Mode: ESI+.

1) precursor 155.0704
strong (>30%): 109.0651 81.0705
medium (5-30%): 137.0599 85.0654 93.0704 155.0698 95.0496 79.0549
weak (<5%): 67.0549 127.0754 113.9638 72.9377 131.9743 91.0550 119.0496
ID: C8H11O3+; most likely C8H10O3 as [M+H]+. No structure assigned. Retention time: 1.5 min.
Annotated peaks: 79.0549 = C6H7+ (loss of C2H4O3) | 81.0705 = C6H9+ (loss of C2H2O3) | 85.0654 = C5H9O+ (loss of C3H2O2) | 93.0704 = C7H9+ (loss of CH2O3) | 95.0496 = C6H7O+ (loss of C2H4O2) | 109.0651 = C7H9O+ (loss of CH2O2) | 137.0599 = C8H9O2+ (loss of H2O) | 155.0698 = C8H11O3+ precursor

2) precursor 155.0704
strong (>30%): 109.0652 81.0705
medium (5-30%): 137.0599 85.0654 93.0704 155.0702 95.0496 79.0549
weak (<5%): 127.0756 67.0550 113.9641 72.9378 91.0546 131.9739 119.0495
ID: C8H11O3+; most likely C8H10O3 as [M+H]+. No structure assigned. Retention time: 1.2 min.
Annotated peaks: 79.0549 = C6H7+ (loss of C2H4O3) | 81.0705 = C6H9+ (loss of C2H2O3) | 85.0654 = C5H9O+ (loss of C3H2O2) | 93.0704 = C7H9+ (loss of CH2O3) | 95.0496 = C6H7O+ (loss of C2H4O2) | 109.0652 = C7H9O+ (loss of CH2O2) | 137.0599 = C8H9O2+ (loss of H2O) | 155.0702 = C8H11O3+ precursor

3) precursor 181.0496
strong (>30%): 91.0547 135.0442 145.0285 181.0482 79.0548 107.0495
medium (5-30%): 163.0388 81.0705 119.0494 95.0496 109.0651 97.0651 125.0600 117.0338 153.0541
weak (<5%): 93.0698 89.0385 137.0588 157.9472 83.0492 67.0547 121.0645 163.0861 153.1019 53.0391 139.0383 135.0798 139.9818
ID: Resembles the [M+H]+ spectrum of Cantharidin (CC12C(=O)OC(=O)C1(C)C1CCC2O1, m/z 197.0808); the precursor differs by -CH4. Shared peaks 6, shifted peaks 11. That gives C9H8O4 ([M+H]+). Treat the relationship as a lead only. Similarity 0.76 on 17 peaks. Retention time: 1.4 min.
Annotated peaks: 67.0547 = C5H7+ (loss of C4H2O4) | 79.0548 = C6H7+ (loss of C3H2O4) | 81.0705 = C6H9+ (loss of C3O4) | 83.0492 = C5H7O+ (loss of C4H2O3) | 89.0385 = C7H5+ (loss of C2H4O4) | 91.0547 = C7H7+ (loss of C2H2O4) | 93.0698 = C7H9+ (loss of C2O4) | 95.0496 = C6H7O+ (loss of C3H2O3) | 107.0495 = C7H7O+ (loss of C2H2O3) | 109.0651 = C7H9O+ (loss of C2O3) | 117.0338 = C8H5O+ (loss of CH2O2 + H2O) | 125.0600 = C7H9O2+ (loss of C2O2) | 135.0442 = C8H7O2+ (loss of CH2O2) | 163.0388 = C9H7O3+ (loss of H2O) | 181.0482 = C9H9O4+ precursor

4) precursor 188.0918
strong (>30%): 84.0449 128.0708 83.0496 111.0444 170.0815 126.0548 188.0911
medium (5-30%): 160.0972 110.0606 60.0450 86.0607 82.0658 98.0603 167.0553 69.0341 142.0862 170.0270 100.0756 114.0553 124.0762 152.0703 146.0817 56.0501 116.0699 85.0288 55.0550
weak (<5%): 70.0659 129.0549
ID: The ion is C8H14NO4+. Class: Organooxygen compounds. Retention time: 1.4 min.
Annotated peaks: 55.0550 = C4H7+ (loss of C4H7NO4) | 56.0501 = C3H6N+ (loss of C5H8O4) | 60.0450 = C2H6NO+ (loss of C6H8O3) | 69.0341 = C4H5O+ (loss of C4H9NO3) | 70.0659 = C4H8N+ (loss of C4H6O4) | 82.0658 = C5H8N+ (loss of C3H6O4) | 83.0496 = C5H7O+ (loss of C3H7NO3) | 84.0449 = C4H6NO+ (loss of C4H8O3) | 85.0288 = C4H5O2+ (loss of C4H9NO2) | 86.0607 = C4H8NO+ (loss of C4H6O3) | 98.0603 = C5H8NO+ (loss of C3H6O3) | 100.0756 = C5H10NO+ (loss of C3H4O3) | 110.0606 = C6H8NO+ (loss of C2H6O3) | 111.0444 = C6H7O2+ (loss of C2H7NO2) | 114.0553 = C5H8NO2+ (loss of C3H6O2) | 124.0762 = C7H10NO+ (loss of CH2O2 + H2O) | 126.0548 = C6H8NO2+ (loss of C2H6O2) | 128.0708 = C6H10NO2+ (loss of C2H4O2) | 129.0549 = C6H9O3+ (loss of C2H5NO) | 142.0862 = C7H12NO2+ (loss of CH2O2) | 146.0817 = C6H12NO3+ (loss of C2H2O) | 152.0703 = C8H10NO2+ (loss of 2 H2O) | 160.0972 = C7H14NO3+ (loss of CO) | 170.0815 = C8H12NO3+ (loss of H2O) | 188.0911 = C8H14NO4+ precursor

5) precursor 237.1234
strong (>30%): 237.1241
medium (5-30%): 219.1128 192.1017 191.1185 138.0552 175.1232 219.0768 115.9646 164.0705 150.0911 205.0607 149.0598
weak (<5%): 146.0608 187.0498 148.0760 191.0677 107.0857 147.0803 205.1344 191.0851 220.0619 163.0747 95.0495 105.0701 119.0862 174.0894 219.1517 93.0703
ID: The ion is C12H17N2O3+. Retention time: 1.4 min.
Annotated peaks: 93.0703 = C7H9+ (loss of C5H8N2O3) | 95.0495 = C6H7O+ (loss of C6H10N2O2) | 105.0701 = C8H9+ (loss of C4H8N2O3) | 107.0857 = C8H11+ (loss of C4H6N2O3) | 119.0862 = C9H11+ (loss of C3H6N2O3) | 138.0552 = C7H8NO2+ (loss of C5H9NO) | 146.0608 = C9H8NO+ (loss of C3H9NO2) | 147.0803 = C10H11O+ (loss of C2H6N2O2) | 148.0760 = C9H10NO+ (loss of C3H7NO2) | 149.0598 = C9H9O2+ (loss of C3H8N2O) | 150.0911 = C9H12NO+ (loss of C3H5NO2) | 164.0705 = C9H10NO2+ (loss of C3H7NO) | 175.1232 = C11H15N2+ (loss of CH2O3) | 191.1185 = C11H15N2O+ (loss of CH2O2) | 192.1017 = C11H14NO2+ (loss of CH3NO) | 219.1128 = C12H15N2O2+ (loss of H2O) | 237.1241 = C12H17N2O3+ precursor

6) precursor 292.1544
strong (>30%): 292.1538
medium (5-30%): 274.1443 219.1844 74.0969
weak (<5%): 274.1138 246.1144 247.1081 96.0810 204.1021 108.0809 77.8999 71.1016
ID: The ion is C16H22NO4+. Retention time: 1.3 min.
Annotated peaks: 74.0969 = C4H12N+ | 96.0810 = C6H10N+ (loss of C10H12O4) | 108.0809 = C7H10N+ (loss of C9H12O4) | 204.1021 = C12H14NO2+ (loss of C4H8O2) | 274.1443 = C16H20NO3+ (loss of H2O) | 292.1538 = C16H22NO4+ precursor

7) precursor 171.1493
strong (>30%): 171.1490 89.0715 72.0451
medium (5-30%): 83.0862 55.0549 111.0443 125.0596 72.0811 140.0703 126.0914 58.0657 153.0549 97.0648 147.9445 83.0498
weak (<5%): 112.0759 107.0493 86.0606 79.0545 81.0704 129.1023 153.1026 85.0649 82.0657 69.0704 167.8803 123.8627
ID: C9H19N2O+; most likely C9H18N2O as [M+H]+. No structure assigned. Retention time: 1.3 min.
Annotated peaks: 55.0549 = C4H7+ (loss of C5H12N2O) | 58.0657 = C3H8N+ (loss of C6H11NO) | 72.0451 = C3H6NO+ (loss of C6H13N) | 72.0811 = C4H10N+ (loss of C5H9NO) | 79.0545 = C6H7+ (loss of C3H12N2O) | 83.0498 = C5H7O+ (loss of C4H12N2) | 83.0862 = C6H11+ (loss of C3H8N2O) | 86.0606 = C4H8NO+ (loss of C5H11N) | 89.0715 = C3H9N2O+ (loss of C6H10) | 97.0648 = C6H9O+ (loss of C3H10N2) | 112.0759 = C6H10NO+ (loss of C3H9N) | 126.0914 = C7H12NO+ (loss of C2H7N) | 171.1490 = C9H19N2O+ precursor
Chance of each structure for C9H18N2O [M+H]+: 3-Cyclohexyl-1,1-dimethylurea, CN(C)C(=O)NC1CCCCC1: 0.43 | other: 0.57

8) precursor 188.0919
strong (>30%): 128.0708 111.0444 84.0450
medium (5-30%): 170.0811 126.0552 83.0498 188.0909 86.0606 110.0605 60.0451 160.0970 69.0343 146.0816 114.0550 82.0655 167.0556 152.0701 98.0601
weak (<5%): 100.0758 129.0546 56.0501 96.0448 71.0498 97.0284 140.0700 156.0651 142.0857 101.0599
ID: The ion is C8H14NO4+. Class: Organooxygen compounds. Retention time: 1.2 min.
Annotated peaks: 56.0501 = C3H6N+ (loss of C5H8O4) | 60.0451 = C2H6NO+ (loss of C6H8O3) | 69.0343 = C4H5O+ (loss of C4H9NO3) | 82.0655 = C5H8N+ (loss of C3H6O4) | 83.0498 = C5H7O+ (loss of C3H7NO3) | 84.0450 = C4H6NO+ (loss of C4H8O3) | 86.0606 = C4H8NO+ (loss of C4H6O3) | 98.0601 = C5H8NO+ (loss of C3H6O3) | 100.0758 = C5H10NO+ (loss of C3H4O3) | 110.0605 = C6H8NO+ (loss of C2H6O3) | 111.0444 = C6H7O2+ (loss of C2H7NO2) | 114.0550 = C5H8NO2+ (loss of C3H6O2) | 126.0552 = C6H8NO2+ (loss of C2H6O2) | 128.0708 = C6H10NO2+ (loss of C2H4O2) | 129.0546 = C6H9O3+ (loss of C2H5NO) | 146.0816 = C6H12NO3+ (loss of C2H2O) | 160.0970 = C7H14NO3+ (loss of CO) | 170.0811 = C8H12NO3+ (loss of H2O) | 188.0909 = C8H14NO4+ precursor

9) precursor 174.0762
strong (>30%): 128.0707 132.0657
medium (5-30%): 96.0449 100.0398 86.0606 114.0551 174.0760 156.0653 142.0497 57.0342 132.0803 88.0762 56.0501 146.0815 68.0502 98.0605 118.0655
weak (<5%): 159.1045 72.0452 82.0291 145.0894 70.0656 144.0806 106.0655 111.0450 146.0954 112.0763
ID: C7H12NO4+; most likely C7H11NO4 as [M+H]+. No structure assigned. Retention time: 1.3 min.
Annotated peaks: 56.0501 = C3H6N+ (loss of C4H6O4) | 57.0342 = C3H5O+ (loss of C4H7NO3) | 68.0502 = C4H6N+ (loss of C3H6O4) | 72.0452 = C3H6NO+ (loss of C4H6O3) | 86.0606 = C4H8NO+ (loss of C3H4O3) | 88.0762 = C4H10NO+ (loss of C3H2O3) | 96.0449 = C5H6NO+ (loss of C2H6O3) | 98.0605 = C5H8NO+ (loss of C2H4O3) | 100.0398 = C4H6NO2+ (loss of C3H6O2) | 114.0551 = C5H8NO2+ (loss of C2H4O2) | 128.0707 = C6H10NO2+ (loss of CH2O2) | 132.0657 = C5H10NO3+ (loss of C2H2O) | 142.0497 = C6H8NO3+ (loss of CH4O) | 146.0815 = C6H12NO3+ (loss of CO) | 156.0653 = C7H10NO3+ (loss of H2O) | 174.0760 = C7H12NO4+ precursor

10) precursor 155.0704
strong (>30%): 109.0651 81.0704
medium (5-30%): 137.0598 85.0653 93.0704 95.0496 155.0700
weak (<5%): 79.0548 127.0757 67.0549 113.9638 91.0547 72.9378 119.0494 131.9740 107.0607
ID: C8H11O3+; most likely C8H10O3 as [M+H]+. No structure assigned. Retention time: 1.3 min.
Annotated peaks: 79.0548 = C6H7+ (loss of C2H4O3) | 81.0704 = C6H9+ (loss of C2H2O3) | 85.0653 = C5H9O+ (loss of C3H2O2) | 93.0704 = C7H9+ (loss of CH2O3) | 95.0496 = C6H7O+ (loss of C2H4O2) | 109.0651 = C7H9O+ (loss of CH2O2) | 137.0598 = C8H9O2+ (loss of H2O) | 155.0700 = C8H11O3+ precursor

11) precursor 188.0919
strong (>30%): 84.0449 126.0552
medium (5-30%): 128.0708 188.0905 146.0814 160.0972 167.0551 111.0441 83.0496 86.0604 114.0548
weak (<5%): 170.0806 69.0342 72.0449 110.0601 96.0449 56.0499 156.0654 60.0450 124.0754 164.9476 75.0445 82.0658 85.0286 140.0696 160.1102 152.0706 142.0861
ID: The ion is C8H14NO4+. Retention time: 1.3 min.
Annotated peaks: 83.0496 = C5H7O+ (loss of C3H7NO3) | 84.0449 = C4H6NO+ (loss of C4H8O3) | 86.0604 = C4H8NO+ (loss of C4H6O3) | 111.0441 = C6H7O2+ (loss of C2H7NO2) | 114.0548 = C5H8NO2+ (loss of C3H6O2) | 126.0552 = C6H8NO2+ (loss of C2H6O2) | 128.0708 = C6H10NO2+ (loss of C2H4O2) | 146.0814 = C6H12NO3+ (loss of C2H2O) | 160.0972 = C7H14NO3+ (loss of CO) | 188.0905 = C8H14NO4+ precursor
Chance of each structure for C8H15NO5 [M+H-H2O]+: 2-(Acetylamino)-2,6-Dideoxy-Alpha-Galactopyranose, CC(=O)NC1C(O)OC(C)C(O)C1O: 0.34 | 3-acetamido-3,6-dideoxy-glucose, CC(=O)NC1C(O)C(C)OC(O)C1O: 0.04 | other: 0.62

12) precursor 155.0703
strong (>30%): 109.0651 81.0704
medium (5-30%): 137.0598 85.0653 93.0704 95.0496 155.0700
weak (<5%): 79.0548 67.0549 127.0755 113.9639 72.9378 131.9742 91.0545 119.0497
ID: C8H11O3+; most likely C8H10O3 as [M+H]+. No structure assigned. Retention time: 1.4 min.
Annotated peaks: 67.0549 = C5H7+ (loss of C3H4O3) | 79.0548 = C6H7+ (loss of C2H4O3) | 81.0704 = C6H9+ (loss of C2H2O3) | 85.0653 = C5H9O+ (loss of C3H2O2) | 93.0704 = C7H9+ (loss of CH2O3) | 95.0496 = C6H7O+ (loss of C2H4O2) | 109.0651 = C7H9O+ (loss of CH2O2) | 137.0598 = C8H9O2+ (loss of H2O) | 155.0700 = C8H11O3+ precursor

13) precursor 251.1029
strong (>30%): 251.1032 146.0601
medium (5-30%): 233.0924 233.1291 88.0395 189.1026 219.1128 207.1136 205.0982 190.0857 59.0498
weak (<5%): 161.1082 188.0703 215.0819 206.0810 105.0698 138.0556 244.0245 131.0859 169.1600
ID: The ion is C12H15N2O4+. Retention time: 1.2 min.
Annotated peaks: 59.0498 = C3H7O+ (loss of C9H8N2O3) | 88.0395 = C3H6NO2+ (loss of C9H9NO2) | 105.0698 = C8H9+ (loss of C4H6N2O4) | 131.0859 = C10H11+ (loss of C2H4N2O4) | 138.0556 = C7H8NO2+ (loss of C5H7NO2) | 146.0601 = C9H8NO+ (loss of C3H7NO3) | 161.1082 = C10H13N2+ (loss of C2H2O4) | 188.0703 = C11H10NO2+ (loss of CH5NO2) | 189.1026 = C11H13N2O+ (loss of CH2O3) | 205.0982 = C11H13N2O2+ (loss of CH2O2) | 206.0810 = C11H12NO3+ (loss of CH3NO) | 207.1136 = C11H15N2O2+ (loss of CO2) | 215.0819 = C12H11N2O2+ (loss of 2 H2O) | 233.0924 = C12H13N2O3+ (loss of H2O) | 251.1032 = C12H15N2O4+ precursor

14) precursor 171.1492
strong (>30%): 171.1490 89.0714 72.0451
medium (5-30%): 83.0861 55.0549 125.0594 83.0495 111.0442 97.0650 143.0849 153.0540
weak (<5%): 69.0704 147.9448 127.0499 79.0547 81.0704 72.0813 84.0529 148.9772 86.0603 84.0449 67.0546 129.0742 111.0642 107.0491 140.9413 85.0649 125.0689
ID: C9H19N2O+; most likely C9H18N2O as [M+H]+. No structure assigned. Retention time: 1.4 min.
Annotated peaks: 55.0549 = C4H7+ (loss of C5H12N2O) | 69.0704 = C5H9+ (loss of C4H10N2O) | 72.0451 = C3H6NO+ (loss of C6H13N) | 79.0547 = C6H7+ (loss of C3H12N2O) | 81.0704 = C6H9+ (loss of C3H10N2O) | 83.0495 = C5H7O+ (loss of C4H12N2) | 83.0861 = C6H11+ (loss of C3H8N2O) | 89.0714 = C3H9N2O+ (loss of C6H10) | 97.0650 = C6H9O+ (loss of C3H10N2) | 171.1490 = C9H19N2O+ precursor
Chance of each structure for C9H18N2O [M+H]+: 3-Cyclohexyl-1,1-dimethylurea, CN(C)C(=O)NC1CCCCC1: 0.43 | other: 0.57

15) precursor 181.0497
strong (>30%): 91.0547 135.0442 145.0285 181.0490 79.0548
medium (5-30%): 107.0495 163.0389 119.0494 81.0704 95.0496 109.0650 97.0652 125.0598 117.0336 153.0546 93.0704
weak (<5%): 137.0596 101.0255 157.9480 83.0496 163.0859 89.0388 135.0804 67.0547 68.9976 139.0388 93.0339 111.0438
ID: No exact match. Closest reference: Cantharidin, CC12C(=O)OC(=O)C1(C)C1CCC2O1 ([M+H]+ 197.0808), shifted by -16.0313 (-CH4). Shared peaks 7, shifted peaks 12. Ion C9H9O4+, neutral C9H8O4. Treat the relationship as a lead only. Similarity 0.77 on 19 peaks. Retention time: 1.3 min.
Annotated peaks: 67.0547 = C5H7+ (loss of C4H2O4) | 68.9976 = C3HO2+ (loss of C6H8O2) | 79.0548 = C6H7+ (loss of C3H2O4) | 81.0704 = C6H9+ (loss of C3O4) | 83.0496 = C5H7O+ (loss of C4H2O3) | 89.0388 = C7H5+ (loss of C2H4O4) | 91.0547 = C7H7+ (loss of C2H2O4) | 93.0339 = C6H5O+ (loss of C3H4O3) | 93.0704 = C7H9+ (loss of C2O4) | 95.0496 = C6H7O+ (loss of C3H2O3) | 107.0495 = C7H7O+ (loss of C2H2O3) | 109.0650 = C7H9O+ (loss of C2O3) | 117.0336 = C8H5O+ (loss of CH2O2 + H2O) | 125.0598 = C7H9O2+ (loss of C2O2) | 135.0442 = C8H7O2+ (loss of CH2O2) | 137.0596 = C8H9O2+ (loss of CO2) | 153.0546 = C8H9O3+ (loss of CO) | 163.0389 = C9H7O3+ (loss of H2O) | 181.0490 = C9H9O4+ precursor

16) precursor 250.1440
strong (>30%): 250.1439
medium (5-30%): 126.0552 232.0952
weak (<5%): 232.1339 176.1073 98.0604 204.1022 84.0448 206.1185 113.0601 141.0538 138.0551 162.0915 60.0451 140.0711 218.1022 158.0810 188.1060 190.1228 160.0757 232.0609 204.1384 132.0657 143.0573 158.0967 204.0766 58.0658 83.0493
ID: The ion is C14H20NO3+. Retention time: 1.2 min.
Annotated peaks: 58.0658 = C3H8N+ (loss of C11H12O3) | 60.0451 = C2H6NO+ (loss of C12H14O2) | 83.0493 = C5H7O+ (loss of C9H13NO2) | 84.0448 = C4H6NO+ (loss of C10H14O2) | 98.0604 = C5H8NO+ (loss of C9H12O2) | 113.0601 = C6H9O2+ (loss of C8H11NO) | 126.0552 = C6H8NO2+ (loss of C8H12O) | 132.0657 = C5H10NO3+ (loss of C9H10) | 138.0551 = C7H8NO2+ (loss of C7H12O) | 140.0711 = C7H10NO2+ (loss of C7H10O) | 158.0810 = C7H12NO3+ (loss of C7H8) | 158.0967 = C11H12N+ (loss of C3H8O3) | 160.0757 = C10H10NO+ (loss of C4H10O2) | 162.0915 = C10H12NO+ (loss of C4H8O2) | 176.1073 = C11H14NO+ (loss of C3H6O2) | 190.1228 = C12H16NO+ (loss of C2H4O2) | 204.1022 = C12H14NO2+ (loss of C2H6O) | 204.1384 = C13H18NO+ (loss of CH2O2) | 206.1185 = C12H16NO2+ (loss of C2H4O) | 232.1339 = C14H18NO2+ (loss of H2O) | 250.1439 = C14H20NO3+ precursor

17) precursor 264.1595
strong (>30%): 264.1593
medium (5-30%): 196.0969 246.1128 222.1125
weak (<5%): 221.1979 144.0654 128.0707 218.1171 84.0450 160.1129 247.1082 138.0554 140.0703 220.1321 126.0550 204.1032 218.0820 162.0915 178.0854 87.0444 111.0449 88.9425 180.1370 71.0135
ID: The ion is C15H22NO3+. Retention time: 1.2 min.
Annotated peaks: 71.0135 = C3H3O2+ (loss of C12H19NO) | 84.0450 = C4H6NO+ (loss of C11H16O2) | 87.0444 = C4H7O2+ (loss of C11H15NO) | 111.0449 = C6H7O2+ (loss of C9H15NO) | 126.0550 = C6H8NO2+ (loss of C9H14O) | 128.0707 = C6H10NO2+ (loss of C9H12O) | 138.0554 = C7H8NO2+ (loss of C8H14O) | 140.0703 = C7H10NO2+ (loss of C8H12O) | 144.0654 = C6H10NO3+ (loss of C9H12) | 160.1129 = C11H14N+ (loss of C4H8O3) | 162.0915 = C10H12NO+ (loss of C5H10O2) | 196.0969 = C10H14NO3+ (loss of C5H8) | 204.1032 = C12H14NO2+ (loss of C3H8O) | 222.1125 = C12H16NO3+ (loss of C3H6) | 264.1593 = C15H22NO3+ precursor

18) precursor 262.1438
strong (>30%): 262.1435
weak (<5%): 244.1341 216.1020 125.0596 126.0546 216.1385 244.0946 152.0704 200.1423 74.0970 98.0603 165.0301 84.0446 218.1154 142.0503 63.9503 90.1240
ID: The ion is C15H20NO3+. Retention time: 1.4 min.
Annotated peaks: 74.0970 = C4H12N+ (loss of C11H8O3) | 84.0446 = C4H6NO+ (loss of C11H14O2) | 98.0603 = C5H8NO+ (loss of C10H12O2) | 125.0596 = C7H9O2+ (loss of C8H11NO) | 126.0546 = C6H8NO2+ (loss of C9H12O) | 142.0503 = C6H8NO3+ (loss of C9H12) | 152.0704 = C8H10NO2+ (loss of C7H10O) | 216.1020 = C13H14NO2+ (loss of C2H6O) | 216.1385 = C14H18NO+ (loss of CH2O2) | 244.1341 = C15H18NO2+ (loss of H2O) | 262.1435 = C15H20NO3+ precursor

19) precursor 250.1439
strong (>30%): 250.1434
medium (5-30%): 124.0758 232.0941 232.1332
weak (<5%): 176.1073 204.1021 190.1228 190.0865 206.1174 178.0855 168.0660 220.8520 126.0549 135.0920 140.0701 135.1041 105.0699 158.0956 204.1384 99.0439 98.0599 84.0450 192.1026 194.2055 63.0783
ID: The ion is C14H20NO3+. Retention time: 1.4 min.
Annotated peaks: 84.0450 = C4H6NO+ (loss of C10H14O2) | 98.0599 = C5H8NO+ (loss of C9H12O2) | 99.0439 = C5H7O2+ (loss of C9H13NO) | 105.0699 = C8H9+ (loss of C6H11NO3) | 124.0758 = C7H10NO+ (loss of C7H10O2) | 126.0549 = C6H8NO2+ (loss of C8H12O) | 135.1041 = C9H13N+• | 140.0701 = C7H10NO2+ (loss of C7H10O) | 168.0660 = C8H10NO3+ (loss of C6H10) | 176.1073 = C11H14NO+ (loss of C3H6O2) | 190.0865 = C11H12NO2+ (loss of C3H8O) | 190.1228 = C12H16NO+ (loss of C2H4O2) | 192.1026 = C11H14NO2+ (loss of C3H6O) | 204.1021 = C12H14NO2+ (loss of C2H6O) | 204.1384 = C13H18NO+ (loss of CH2O2) | 206.1174 = C12H16NO2+ (loss of C2H4O) | 232.1332 = C14H18NO2+ (loss of H2O) | 250.1434 = C14H20NO3+ precursor

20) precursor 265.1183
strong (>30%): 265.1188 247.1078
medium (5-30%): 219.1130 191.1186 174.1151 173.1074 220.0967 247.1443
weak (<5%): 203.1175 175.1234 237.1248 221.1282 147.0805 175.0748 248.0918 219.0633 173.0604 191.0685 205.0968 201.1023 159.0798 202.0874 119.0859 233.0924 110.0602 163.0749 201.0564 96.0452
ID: The ion is C13H17N2O4+. Retention time: 1.4 min.
Annotated peaks: 96.0452 = C5H6NO+ (loss of C8H11NO3) | 110.0602 = C6H8NO+ (loss of C7H9NO3) | 119.0859 = C9H11+ (loss of C4H6N2O4) | 147.0805 = C10H11O+ (loss of C3H6N2O3) | 173.0604 = C11H9O2+ (loss of C2H8N2O2) | 173.1074 = C11H13N2+ (loss of C2H4O4) | 174.1151 = C11H14N2+• | 175.1234 = C11H15N2+ (loss of C2H2O4) | 191.1186 = C11H15N2O+ (loss of C2H2O3) | 201.1023 = C12H13N2O+ (loss of CH2O2 + H2O) | 202.0874 = C12H12NO2+ (loss of CH5NO2) | 219.1130 = C12H15N2O2+ (loss of CH2O2) | 220.0967 = C12H14NO3+ (loss of CH3NO) | 233.0924 = C12H13N2O3+ (loss of CH4O) | 237.1248 = C12H17N2O3+ (loss of CO) | 247.1078 = C13H15N2O3+ (loss of H2O) | 248.0918 = C13H14NO4+ (loss of NH3) | 265.1188 = C13H17N2O4+ precursor

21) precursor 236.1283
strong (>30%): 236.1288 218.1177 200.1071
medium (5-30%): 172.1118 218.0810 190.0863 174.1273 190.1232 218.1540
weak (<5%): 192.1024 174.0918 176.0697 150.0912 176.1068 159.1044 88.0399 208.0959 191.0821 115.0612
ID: C13H18NO3+; most likely C13H17NO3 as [M+H]+. No structure assigned. Retention time: 1.5 min.
Annotated peaks: 88.0399 = C3H6NO2+ (loss of C10H12O) | 150.0912 = C9H12NO+ (loss of C4H6O2) | 172.1118 = C12H14N+ (loss of CH2O2 + H2O) | 174.0918 = C11H12NO+ (loss of C2H6O2) | 176.1068 = C11H14NO+ (loss of C2H4O2) | 190.0863 = C11H12NO2+ (loss of C2H6O) | 190.1232 = C12H16NO+ (loss of CH2O2) | 192.1024 = C11H14NO2+ (loss of C2H4O) | 200.1071 = C13H14NO+ (loss of 2 H2O) | 218.1177 = C13H16NO2+ (loss of H2O) | 236.1288 = C13H18NO3+ precursor
Chance of each structure for C13H17NO3 [M+H]+: Virosine B, O=C1C=C2CC3C(O)CC2(O1)C1CCCCN31: 0.08 | O=C1C=C2CC(O)C3CC2(O1)C1CCCCN31: 0.04 | other: 0.88

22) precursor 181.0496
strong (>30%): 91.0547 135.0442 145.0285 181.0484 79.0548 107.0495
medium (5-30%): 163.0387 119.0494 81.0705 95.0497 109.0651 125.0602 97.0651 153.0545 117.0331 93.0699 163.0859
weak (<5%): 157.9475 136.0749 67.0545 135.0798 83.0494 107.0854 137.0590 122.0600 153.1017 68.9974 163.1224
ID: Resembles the [M+H]+ spectrum of Cantharidin (CC12C(=O)OC(=O)C1(C)C1CCC2O1, m/z 197.0808); the precursor differs by -CH4. 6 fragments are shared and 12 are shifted. Likely C9H8O4, observed as [M+H]+. The link is tentative. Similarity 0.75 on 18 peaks. Retention time: 1.4 min.
Annotated peaks: 67.0545 = C5H7+ (loss of C4H2O4) | 68.9974 = C3HO2+ (loss of C6H8O2) | 79.0548 = C6H7+ (loss of C3H2O4) | 81.0705 = C6H9+ (loss of C3O4) | 83.0494 = C5H7O+ (loss of C4H2O3) | 91.0547 = C7H7+ (loss of C2H2O4) | 93.0699 = C7H9+ (loss of C2O4) | 95.0497 = C6H7O+ (loss of C3H2O3) | 107.0495 = C7H7O+ (loss of C2H2O3) | 109.0651 = C7H9O+ (loss of C2O3) | 117.0331 = C8H5O+ (loss of CH2O2 + H2O) | 125.0602 = C7H9O2+ (loss of C2O2) | 135.0442 = C8H7O2+ (loss of CH2O2) | 153.0545 = C8H9O3+ (loss of CO) | 163.0387 = C9H7O3+ (loss of H2O) | 181.0484 = C9H9O4+ precursor

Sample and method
Source given for the study: environmental samples
Acquired on: Q Exactive
Preparation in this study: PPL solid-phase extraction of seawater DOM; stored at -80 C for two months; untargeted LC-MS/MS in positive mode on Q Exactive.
Sample metadata: material: seawater dissolved organic matter (PPL extract); setting: CTD cast seawater; method: LC-MS/MS positive mode, Q Exactive
Study: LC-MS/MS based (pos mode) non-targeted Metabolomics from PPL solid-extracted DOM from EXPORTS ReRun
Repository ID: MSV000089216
